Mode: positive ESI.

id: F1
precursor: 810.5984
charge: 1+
124.999 = 1.40 C2H6O4P+ | 184.072 = 34.74 C5H15NO4P+ | 184.959 = 1.47 | 185.073 = 1.23 | 524.367 = 1.21 | 789.603 = 3.03 | 808.001 = 5.14 | 810.593 = 100.00 precursor
END
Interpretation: Fragments are those of a phosphatidylcholine. Mass fits PC 38:4, C46H84NO8P, as [M+H]+. RT = 7.1 min

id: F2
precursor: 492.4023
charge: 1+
60.083 = 2.62 | 102.128 = 86.04 | 149.097 = 2.40 | 163.112 = 3.85 | 165.090 = 18.79 C10H13O2+ | 177.091 = 3.03 | 191.105 = 3.64 | 205.122 = 3.14 |
219.137 = 2.39 | 279.097 = 3.04 | 393.290 = 2.16 | 401.341 = 2.34 | 429.371 = 100.00 C29H49O2+ loss of CH5NO2 | 475.298 = 2.38 | 492.400 = 14.76 precursor
END
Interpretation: Composition C30H54NO4+; not identified further. RT = 11.4 min

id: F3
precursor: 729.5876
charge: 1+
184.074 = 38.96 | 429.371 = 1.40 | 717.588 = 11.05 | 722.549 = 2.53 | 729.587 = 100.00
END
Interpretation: [M+H]+ of SM 36:2;O2, C41H81N2O6P (rule-based lipid annotation). Sum composition; the individual chains are not resolved. RT = 6.2 min

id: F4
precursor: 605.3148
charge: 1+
159.079 = 0.73 C11H11O+ | 213.162 = 1.00 C16H21+ | 215.142 = 2.12 C15H19O+ | 223.051 = 4.86 C11H12O3P+ | 241.062 = 1.32 | 243.174 = 1.01 C17H23O+ | 271.205 = 5.87 C19H27O+ | 279.114 = 17.68 |
297.124 = 2.39 | 335.177 = 12.98 | 343.084 = 1.77 | 361.095 = 1.06 | 399.147 = 0.68 | 437.125 = 0.83 | 493.188 = 2.11 | 549.250 = 2.90 |
603.378 = 0.92 | 605.311 = 100.00 precursor
END
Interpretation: Neutral formula C33H50O6P2 ([M+H]+); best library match Bis (2,4-di-tert-butylphenyl) pentaerythritol diphosphite, SMILES CC(C)(C)c1ccc(OP2OCC3(CO2)COP(Oc2ccc(C(C)(C)C)cc2C(C)(C)C)OC3)c(C(C)(C)C)c1. Stereochemistry is not determined. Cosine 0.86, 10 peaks. RT = 7.5 min

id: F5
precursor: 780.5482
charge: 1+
184.071 = 52.34 C5H15NO4P+ | 185.074 = 2.09 | 339.288 = 48.02 C21H39O3+ | 361.274 = 3.32 | 391.287 = 2.30 | 603.532 = 64.79 C39H71O4+ loss of C5H8NO4P | 621.541 = 5.71 | 633.586 = 3.52 |
638.567 = 24.87 | 663.437 = 3.22 | 774.630 = 100.00
END
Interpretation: Lipid: PC 36:5 (C44H78NO8P, [M+H]+). RT = 8.1 min

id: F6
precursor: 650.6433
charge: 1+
262.251 = 1.62 | 263.253 = 2.19 | 264.265 = 4.18 | 265.268 = 1.73 | 266.284 = 8.18 C18H36N+ | 284.294 = 18.49 C18H38NO+ | 302.304 = 6.07 C18H40NO2+ | 340.356 = 5.18 C22H46NO+ |
366.375 = 2.34 | 563.397 = 1.96 | 588.607 = 4.31 C40H78NO+ loss of C2H6O2 | 606.615 = 67.48 C40H80NO2+ loss of C2H4O | 614.619 = 5.35 C42H80NO+ loss of 2 H2O | 624.626 = 79.49 C40H82NO3+ loss of C2H2 | 632.629 = 75.54 C42H82NO2+ loss of H2O | 650.641 = 100.00 precursor
END
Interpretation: Composition C42H84NO3+; not identified further. Class: Sphingolipids. RT = 8.7 min

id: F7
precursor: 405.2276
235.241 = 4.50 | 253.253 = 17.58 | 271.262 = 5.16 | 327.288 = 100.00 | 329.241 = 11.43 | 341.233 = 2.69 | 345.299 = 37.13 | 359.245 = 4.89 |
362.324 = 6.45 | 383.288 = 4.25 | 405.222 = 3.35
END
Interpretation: Unknown. RT = 3.2 min

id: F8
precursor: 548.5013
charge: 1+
107.050 = 8.25 C7H7O+ | 149.060 = 37.79 C9H9O2+ | 163.111 = 5.72 C11H15O+ | 167.070 = 19.87 C9H11O3+ | 205.122 = 3.09 | 219.173 = 2.82 | 419.351 = 81.88 C27H47O3+ loss of C8H19N | 449.336 = 2.11 |
475.413 = 100.00 C31H55O3+ loss of C4H11N | 531.473 = 13.05 C35H63O3+ loss of NH3 | 548.502 = 66.65 precursor
END
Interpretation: Composition C35H66NO3+; not identified further. Class: Fatty Acyls. RT = 8.2 min

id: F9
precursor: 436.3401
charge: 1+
149.023 = 100.00 C8H5O3+ | 167.033 = 24.22 C8H7O4+ | 178.958 = 2.10 | 191.068 = 6.38 | 209.079 = 7.81 C11H13O4+ | 279.157 = 14.12 C16H23O4+ loss of C10H23N | 391.282 = 69.29 C24H39O4+ loss of C2H7N | 419.315 = 3.57 |
436.340 = 89.36 precursor
END
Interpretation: Likely formula C26H42O4 ([M+NH4]+, ion C26H46NO4+). Class: Benzene and substituted derivatives. RT = 11.5 min

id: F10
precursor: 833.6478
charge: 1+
650.580 = 12.51 | 774.572 = 20.20 C44H82NNaO6P+ loss of C3H9N | 775.600 = 0.56 | 830.976 = 0.75 | 833.646 = 100.00 precursor
END
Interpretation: [M+Na]+ of SM 42:3;O2, C47H91N2O6P. RT = 7.6 min

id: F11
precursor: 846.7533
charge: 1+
263.237 = 3.94 C18H31O+ | 547.469 = 80.37 C35H63O4+ | 549.484 = 92.53 C35H65O4+ | 573.484 = 70.61 C37H65O4+ | 575.499 = 89.65 C37H67O4+ | 577.514 = 3.10 | 601.515 = 64.45 C39H69O4+ | 603.530 = 5.39 C39H71O4+ |
811.713 = 3.15 | 829.724 = 21.17 C53H97O6+ loss of NH3 | 844.035 = 4.22 | 846.747 = 100.00 precursor
END
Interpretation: Level 3: TG 50:3 | C53H96O6 | [M+NH4]+. RT = 10.2 min

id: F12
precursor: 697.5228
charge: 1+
146.981 = 0.88 | 383.329 = 1.33 | 391.283 = 2.78 | 436.341 = 3.10 | 478.388 = 2.66 | 514.457 = 21.09 | 638.449 = 29.74 C34H66NNaO6P+ loss of C3H9N | 697.523 = 100.00 precursor
END
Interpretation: [M+Na]+ of SM 32:1;O2, C37H75N2O6P. RT = 5.2 min

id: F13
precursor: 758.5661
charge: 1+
184.072 = 46.07 C5H15NO4P+ | 301.138 = 1.62 | 391.283 = 8.43 C24H39O4+ | 413.264 = 36.91 C19H42O7P+ | 478.386 = 74.56 C29H52NO4+ | 758.563 = 100.00 precursor
END
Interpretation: phosphatidylcholine; PC 34:2; C42H80NO8P; [M+H]+. RT = 11.3 min

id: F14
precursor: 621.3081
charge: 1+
147.117 = 0.53 | 215.143 = 1.22 C15H19O+ | 223.052 = 3.69 C11H12O3P+ | 229.002 = 0.58 | 241.062 = 0.54 | 243.174 = 0.55 | 271.206 = 2.94 C19H27O+ | 279.114 = 4.09 |
335.177 = 5.30 | 361.095 = 0.72 | 397.060 = 0.92 C17H19O7P2+ | 417.159 = 16.00 C19H31O6P2+ | 433.154 = 1.20 C19H31O7P2+ loss of C14H20 | 453.122 = 5.33 C21H27O7P2+ loss of C12H24 | 509.185 = 22.78 C25H35O7P2+ loss of C8H16 | 565.248 = 15.38 C29H43O7P2+ loss of C4H8 |
619.320 = 0.61 | 621.309 = 100.00 precursor
END
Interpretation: Likely formula C33H50O7P2 ([M+H]+, ion C33H51O7P2+). Class: Benzene and substituted derivatives. RT = 4.7 min.
Chance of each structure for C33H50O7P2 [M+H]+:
- CC(C)(C)c1ccc(OP2OCC3(CO2)COP(=O)(Oc2ccc(C(C)(C)C)cc2C(C)(C)C)OC3)c(C(C)(C)C)c1 0.30
- CC(C)(C)c1ccc(OP2(=O)OCC3(CO2)COP(=O)(c2ccc(C(C)(C)C)cc2C(C)(C)C)OC3)c(C(C)(C)C)c1 (in silico) 0.04
- other 0.66

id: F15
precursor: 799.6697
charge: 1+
184.073 = 35.50 C5H15NO4P+ | 721.503 = 1.03 | 773.647 = 33.57 C44H90N2O6P+ loss of C2H2 | 781.653 = 0.79 | 788.608 = 0.75 | 799.663 = 100.00 precursor
END
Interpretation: SM 41:2;O2, C46H91N2O6P, [M+H]+; sphingomyelin by its class-specific fragments. RT = 7.7 min

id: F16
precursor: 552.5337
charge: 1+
252.268 = 9.64 C17H34N+ | 264.268 = 87.30 C18H34N+ | 270.278 = 2.03 | 282.279 = 15.76 C18H36NO+ | 504.511 = 4.10 C34H66NO+ loss of CH4O2 | 516.512 = 14.84 C35H66NO+ loss of 2 H2O | 534.521 = 100.00 C35H68NO2+ loss of H2O | 552.533 = 23.86 precursor
END
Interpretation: Cer 18:1;O2/17:0, C35H69NO3, [M+H]+; ceramide by its class-specific fragments. Double-bond positions are not determined. RT = 7.2 min

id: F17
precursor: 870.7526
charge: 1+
261.221 = 0.75 C18H29O+ | 313.272 = 0.96 C19H37O3+ | 547.470 = 3.14 C35H63O4+ | 549.486 = 10.80 C35H65O4+ | 551.500 = 1.08 C35H67O4+ | 571.469 = 3.79 C37H63O4+ | 573.486 = 14.55 C37H65O4+ | 575.501 = 14.75 C37H67O4+ |
577.516 = 1.09 C37H69O4+ | 597.485 = 9.87 C39H65O4+ | 599.501 = 6.32 C39H67O4+ | 601.516 = 4.64 C39H69O4+ | 603.531 = 1.95 C39H71O4+ | 625.516 = 0.63 C41H69O4+ | 835.710 = 1.07 C55H95O5+ loss of H2O + NH3 | 853.723 = 8.54 C55H97O6+ loss of NH3 |
867.957 = 0.70 | 870.748 = 100.00 precursor
END
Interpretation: Lipid: TG 52:5 (C55H96O6, [M+NH4]+). RT = 10.2 min

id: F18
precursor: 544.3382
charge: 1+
125.000 = 2.75 | 184.073 = 100.00 C5H15NO4P+ | 502.328 = 3.09 | 520.339 = 81.15 | 526.327 = 3.07 | 544.338 = 73.34 precursor
END
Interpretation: Likely formula C28H50NO7P ([M+H]+, ion C28H51NO7P+). Class: Glycerophospholipids. RT = 1.3 min

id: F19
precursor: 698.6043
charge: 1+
147.117 = 2.50 | 161.132 = 2.68 | 243.210 = 2.17 | 277.216 = 2.44 | 295.226 = 8.80 C18H31O3+ | 339.289 = 2.25 | 341.304 = 2.73 | 369.351 = 100.00 C27H45+ |
604.598 = 2.60 | 605.547 = 15.33 C39H73O4+ loss of C6H7N | 630.615 = 3.80 | 640.586 = 2.88 | 645.540 = 14.60 | 645.592 = 11.46 | 663.567 = 9.06 C45H75O3+ loss of H2O + NH3 | 698.605 = 46.80 precursor
END
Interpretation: Likely formula C45H76O4 ([M+NH4]+, ion C45H80NO4+). Class: Steroids and steroid derivatives. RT = 8.5 min

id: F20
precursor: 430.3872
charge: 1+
156.138 = 3.90 C9H18NO+ | 174.148 = 15.48 C9H20NO2+ | 297.278 = 14.76 C19H37O2+ loss of C6H15NO2 | 412.377 = 1.10 C25H50NO3+ loss of H2O | 413.359 = 0.89 C25H49O4+ loss of NH3 | 430.387 = 100.00 precursor
END
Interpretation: Likely formula C25H51NO4 ([M+H]+, ion C25H52NO4+). Class: Fatty Acyls. RT = 4.3 min.
Chance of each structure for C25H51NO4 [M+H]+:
- CCCCCCCCCCCCCCCC(=O)OC(C)CN(CC(C)O)CC(C)O (in silico) 0.17
- other 0.83

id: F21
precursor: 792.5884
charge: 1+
184.073 = 19.82 C5H15NO4P+ | 651.533 = 0.89 | 734.565 = 1.12 | 782.565 = 13.55 | 784.580 = 0.86 | 790.049 = 0.65 | 792.585 = 100.00 precursor
END
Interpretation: Lipid: PC O-38:6 (C46H82NO7P, [M+H]+). RT = 6.8 min

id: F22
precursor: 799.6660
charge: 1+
184.073 = 50.93 C5H15NO4P+ | 339.289 = 15.39 | 361.274 = 1.50 | 391.285 = 1.23 | 420.323 = 1.22 | 603.532 = 25.95 | 621.544 = 2.16 | 633.580 = 1.25 |
638.568 = 9.69 | 639.562 = 1.12 | 663.443 = 1.05 | 774.635 = 43.41 | 780.545 = 21.59 | 780.631 = 2.59 | 781.664 = 2.45 | 799.665 = 100.00 precursor
END
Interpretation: Fragments are those of a sphingomyelin. Mass fits SM 41:2;O2, C46H91N2O6P, as [M+H]+. RT = 8.1 min

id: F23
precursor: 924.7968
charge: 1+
287.237 = 2.10 C20H31O+ | 339.289 = 2.99 C21H39O3+ | 575.501 = 4.10 C37H67O4+ | 577.516 = 6.47 C37H69O4+ | 601.518 = 6.12 C39H69O4+ | 603.532 = 31.96 C39H71O4+ | 611.878 = 2.03 | 612.883 = 1.81 |
625.518 = 20.89 C41H69O4+ | 627.532 = 4.80 C41H71O4+ | 651.532 = 7.48 C43H71O4+ | 889.780 = 3.17 | 892.822 = 1.50 | 906.755 = 5.64 | 907.771 = 15.05 C59H103O6+ loss of NH3 | 915.807 = 8.84 |
916.336 = 3.16 | 924.794 = 100.00 precursor
END
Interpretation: Level 3: TG 56:6 | C59H102O6 | [M+NH4]+. Only the total of carbons and double bonds is known. RT = 10.4 min

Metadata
Organism: Homo sapiens
Study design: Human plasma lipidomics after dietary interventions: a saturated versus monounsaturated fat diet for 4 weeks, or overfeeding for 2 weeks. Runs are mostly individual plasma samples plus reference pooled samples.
Sample metadata: material: plasma
Data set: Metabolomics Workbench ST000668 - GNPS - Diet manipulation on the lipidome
